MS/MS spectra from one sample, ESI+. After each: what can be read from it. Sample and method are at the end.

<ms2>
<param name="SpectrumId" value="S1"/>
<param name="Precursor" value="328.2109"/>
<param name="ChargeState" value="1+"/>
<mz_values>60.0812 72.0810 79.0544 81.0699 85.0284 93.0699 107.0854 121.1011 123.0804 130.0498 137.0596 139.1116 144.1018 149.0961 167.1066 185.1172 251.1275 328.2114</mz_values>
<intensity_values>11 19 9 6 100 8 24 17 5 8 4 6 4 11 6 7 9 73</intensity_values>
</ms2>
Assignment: Lipid: CAR 10:2;O (C17H29NO5, [M+H]+). Elutes at 157 s.
Peak formulas, by exact mass: 60.0812 = C3H10N+; 72.0810 = C4H10N+; 79.0544 = C6H7+; 81.0699 = C6H9+; 85.0284 = C4H5O2+; 93.0699 = C7H9+; 107.0854 = C8H11+; 121.1011 = C9H13+; 123.0804 = C8H11O+; 130.0498 = C5H8NO3+; 139.1116 = C9H15O+; 144.1018 = C7H14NO2+; 149.0961 = C10H13O+; 167.1066 = C10H15O2+; 185.1172 = C10H17O3+; 251.1275 = C14H19O4+ loss of C3H11NO; 328.2114 = precursor

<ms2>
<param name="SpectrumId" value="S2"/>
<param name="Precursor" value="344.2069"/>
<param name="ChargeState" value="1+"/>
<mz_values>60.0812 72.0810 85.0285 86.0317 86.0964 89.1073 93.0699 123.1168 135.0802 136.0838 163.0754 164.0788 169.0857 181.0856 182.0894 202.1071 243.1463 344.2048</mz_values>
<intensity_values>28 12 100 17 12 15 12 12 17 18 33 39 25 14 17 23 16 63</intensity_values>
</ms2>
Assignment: Fragments are those of a acylcarnitine. Mass fits CAR 10:2;O2, C17H29NO6, as [M+H]+. Elutes at 156 s.
Peak formulas, by exact mass: 60.0812 = C3H10N+; 72.0810 = C4H10N+; 85.0285 = C4H5O2+; 86.0964 = C5H12N+; 93.0699 = C7H9+; 123.1168 = C9H15+; 135.0802 = C9H11O+; 163.0754 = C10H11O2+; 169.0857 = C9H13O3+; 181.0856 = C10H13O3+; 202.1071 = C9H16NO4+; 344.2048 = precursor

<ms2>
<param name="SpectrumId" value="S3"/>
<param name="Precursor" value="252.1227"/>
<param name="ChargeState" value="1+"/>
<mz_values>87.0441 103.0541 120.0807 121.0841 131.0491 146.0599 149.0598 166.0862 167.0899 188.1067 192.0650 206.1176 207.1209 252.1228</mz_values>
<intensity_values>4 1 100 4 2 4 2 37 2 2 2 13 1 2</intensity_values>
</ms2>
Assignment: Likely formula C13H17NO4 ([M+H]+, ion C13H18NO4+). Likely class: Carboxylic acids and derivatives. Confidence 0.99. Elutes at 157 s.
Peak formulas, by exact mass: 87.0441 = C4H7O2+; 120.0807 = C8H10N+; 166.0862 = C9H12NO2+ loss of C4H6O2; 206.1176 = C12H16NO2+ loss of CH2O2; 252.1228 = precursor

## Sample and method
Organism: Homo sapiens
Mass spectrometer: Q Exactive
This injection: method: C18 RP-UHPLC, positive mode, Q Exactive; material: urine; clinical group: no diabetes, overweight
Data set: IIN - Seed Urine Data
